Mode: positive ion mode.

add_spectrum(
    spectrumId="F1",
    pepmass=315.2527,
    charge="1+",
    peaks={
    55.0547: (7, "C4H7+"),
    57.0703: (7, "C4H9+ (*CCCC)"),
    67.0542: (7, "C5H7+"),
    69.0701: (26, "C5H9+"),
    79.0542: (9, "C6H7+"),
    81.0701: (26, "C6H9+"),
    93.0701: (20, "C7H9+"),
    95.0855: (14, "C7H11+"),
    97.0647: (15, "C6H9O+"),
    97.1009: (10, "C7H13+"),
    114.0665: 8,
    121.1009: (48, "C9H13+"),
    139.1119: (52, "C9H15O+"),
    142.8297: 7,
    157.1218: (11, "C9H17O2+ (*CCCCC(=O)OCCCC)"),
    203.1274: (100, "C10H19O4+"),
    259.1904: (42, "C14H27O4+ (*OC(=O)CCCCCCCCC(=O)OCCCC)"),
    298.1527: 8
}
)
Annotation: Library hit: Dibutyl sebacate; C18H34O4; [M+H]+; CCCCOC(=O)CCCCCCCCC(=O)OCCCC. Compound class: Lipids and lipid-like molecules > Fatty Acyls. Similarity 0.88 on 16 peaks. Observed at 147 s.

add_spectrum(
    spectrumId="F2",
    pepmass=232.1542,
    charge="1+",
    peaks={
    60.0809: (8, "C3H10N+"),
    85.0283: (100, "C4H5O2+"),
    144.1017: (2, "C7H14NO2+ (C4H8O2 lost)"),
    173.0807: (12, "C8H13O4+ (C3H9N lost)"),
    232.1540: (42, "C11H22NO4+ precursor")
}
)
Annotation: CAR 4:0, C11H22NO4, [M]+ (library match). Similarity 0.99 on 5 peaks. Observed at 146 s.

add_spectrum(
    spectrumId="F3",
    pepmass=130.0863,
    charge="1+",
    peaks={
    56.0498: (9, "C3H6N+ (C3H6O2 lost)"),
    57.0701: (9, "C4H9+ (C2H3NO2 lost)"),
    67.0542: (8, "C5H7+ (CH5NO2 lost)"),
    69.0700: (6, "C5H9+ (CH3NO2 lost)"),
    70.0649: (7, "C4H8N+ (C2H4O2 lost)"),
    70.9418: 6,
    74.0235: (80, "C2H4NO2+ (C4H8 lost)"),
    74.0599: (8, "C3H8NO+ (C3H4O lost)"),
    84.0443: (100, "C4H6NO+ (C2H6O lost)"),
    84.0807: (68, "C5H10N+ (CH2O2 lost)"),
    85.0476: 6,
    85.0647: (22, "C5H9O+ (CH3NO lost)"),
    87.0041: 12,
    88.0756: (9, "C4H10NO+ (C2H2O lost)"),
    88.1121: 30,
    102.0915: (6, "C5H12NO+ (CO lost)"),
    112.0759: (7, "C6H10NO+ (H2O lost)"),
    130.0862: (38, "C6H12NO2+ precursor")
}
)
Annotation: The ion is C6H12NO2+. Likely class: Carboxylic acids and derivatives. May be an in-source fragment. Estimated probability 1.00. Observed at 145 s.

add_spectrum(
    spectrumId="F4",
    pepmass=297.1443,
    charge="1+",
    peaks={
    71.0854: (6, "C5H11+"),
    79.0543: (5, "C6H7+"),
    81.0697: (6, "C6H9+"),
    84.0806: (13, "C5H10N+"),
    85.9146: 5,
    110.8521: 5,
    123.1170: (6, "C9H15+"),
    126.0546: (16, "C6H8NO2+"),
    164.0699: (6, "C9H10NO2+"),
    192.1016: (57, "C11H14NO2+"),
    194.1192: 8,
    210.1123: (19, "C11H16NO3+ (C3H5NO2 lost)"),
    236.7595: 7,
    256.0253: 7,
    279.2318: 6,
    292.0414: 7,
    297.1438: (100, "C14H21N2O5+ precursor")
}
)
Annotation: Ion C14H21N2O5+, likely [M+H]+ of C14H20N2O5; structure open. Likely class: Carboxylic acids and derivatives. Estimated probability 0.91. Observed at 146 s.
Possible structures for C14H20N2O5 [M+H]+ (probability): CC(=O)NC(CCCCn1cc(O)c(=O)cc1C)C(=O)O (in silico): 7%; CC(=O)NC(CCCCNCC(=O)c1ccco1)C(=O)O (in silico): 5%; CC(=O)NC(CCCCn1ccc(=O)c(O)c1C)C(=O)O (in silico): 5%; not listed: 83%

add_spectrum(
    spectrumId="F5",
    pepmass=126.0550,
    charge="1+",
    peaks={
    53.0389: (5, "C4H5+ (C2H3NO2 lost)"),
    70.0652: (7, "C4H8N+ (C2O2 lost)"),
    71.9293: 3,
    80.0311: 3,
    80.0494: (19, "C5H6N+ (CH2O2 lost)"),
    81.0333: (6, "C5H5O+ (CH3NO lost)"),
    84.0443: (8, "C4H6NO+ (C2H2O lost)"),
    84.0810: 3,
    84.9596: 23,
    89.9396: 5,
    92.0047: 3,
    98.0599: (8, "C5H8NO+ (CO lost)"),
    102.9701: 4,
    107.9504: 4,
    108.0103: 3,
    108.0443: (80, "C6H6NO+ (H2O lost)"),
    109.0284: (4, "C6H5O2+ (NH3 lost)"),
    126.0550: (100, "C6H8NO2+ precursor")
}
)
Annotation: The ion is C6H8NO2+. May be an in-source fragment. Estimated probability 1.00. Observed at 145 s.

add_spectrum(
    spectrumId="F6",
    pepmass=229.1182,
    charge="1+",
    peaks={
    55.0545: 3,
    57.0699: (4, "C4H9+"),
    67.0544: (4, "C5H7+"),
    70.0651: (27, "C4H8N+"),
    86.0599: (14, "C4H8NO+"),
    97.1008: (5, "C7H13+"),
    114.0548: (15, "C5H8NO2+"),
    116.0705: (12, "C5H10NO2+"),
    148.9768: 5,
    168.9429: 4,
    184.0967: (66, "C9H14NO3+ (CH3NO lost)"),
    201.8575: 4,
    212.0916: (100, "C10H14NO4+ (NH3 lost)")
}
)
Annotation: Ion C10H17N2O4+, likely [M+H]+ of C10H16N2O4; structure open. Likely class: Carboxylic acids and derivatives. Estimated probability 0.98. Observed at 156 s.
Possible structures for C10H16N2O4 [M+H]+ (probability): NC(=O)CCCC(=O)N1CCCC1C(=O)O (in silico): 21%; not listed: 79%

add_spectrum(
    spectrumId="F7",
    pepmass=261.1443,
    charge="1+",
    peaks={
    56.0496: (6, "C3H6N+"),
    84.0443: (100, "C4H6NO+"),
    86.0963: (87, "C5H12N+"),
    98.0527: 4,
    102.0549: (17, "C4H8NO2+"),
    132.1018: (44, "C6H14NO2+"),
    182.0827: 5,
    197.1282: (46, "C10H17N2O2+ (CH2O2 + H2O lost)"),
    243.1334: (69, "C11H19N2O4+ (H2O lost)")
}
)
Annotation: Ion C11H21N2O5+, likely [M+H]+ of C11H20N2O5; structure open. Likely class: Carboxylic acids and derivatives. Estimated probability 0.98. Observed at 152 s.
Possible structures for C11H20N2O5 [M+H]+ (probability): glutamylisoleucine, CCC(C)C(NC(=O)C(N)CCC(=O)O)C(=O)O: 43%; Glu-Leu, CC(C)CC(NC(=O)C(N)CCC(=O)O)C(=O)O: 3%; gamma-Glu-Ile, CCC(C)C(NC(=O)CCC(N)C(=O)O)C(=O)O: 3%; not listed: 51%

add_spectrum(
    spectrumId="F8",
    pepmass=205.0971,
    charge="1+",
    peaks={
    55.9346: 4,
    90.9477: 2,
    115.0540: (2, "C9H7+ (C2H6N2O2 lost)"),
    117.0697: (3, "C9H9+ (C2H4N2O2 lost)"),
    118.0650: (39, "C8H8N+ (*c1c[nH]c2ccccc12)"),
    130.0649: (3, "C9H8N+ indolylmethyl (quinolinium)"),
    132.0806: (10, "C9H10N+ (*Cc1c[nH]c2ccccc12)"),
    142.0653: (4, "C10H8N+ (CH5NO2 lost)"),
    143.0727: 7,
    144.0807: (20, "C10H10N+ (CH3NO2 lost)"),
    146.0599: (100, "C9H8NO+ (C2H5NO lost)"),
    146.9613: 2,
    149.0236: 2,
    159.0918: (10, "C10H11N2+ tryptophan immonium"),
    170.0600: (9, "C11H8NO+ (H2O + NH3 lost)"),
    181.9509: 6,
    188.0704: (98, "C11H10NO2+ (NH3 lost)"),
    205.0979: (2, "C11H13N2O2+ precursor")
}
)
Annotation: Neutral formula C11H12N2O2 ([M+H]+); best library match Tryptophan, SMILES NC(Cc1c[nH]c2ccccc12)C(=O)O. Compound class: Indoles and derivatives. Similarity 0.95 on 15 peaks. Observed at 146 s.

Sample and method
Organism or sample type: Mus musculus
Mass spectrometer: Q Exactive
Study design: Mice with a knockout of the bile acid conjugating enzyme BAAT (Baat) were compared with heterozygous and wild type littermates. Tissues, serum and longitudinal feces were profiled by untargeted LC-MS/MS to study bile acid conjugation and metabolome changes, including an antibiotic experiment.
Sample: extract: 70% methanol; material: cecum; genotype: Baat knockout
Dataset: BAAT knockout mouse metabolome
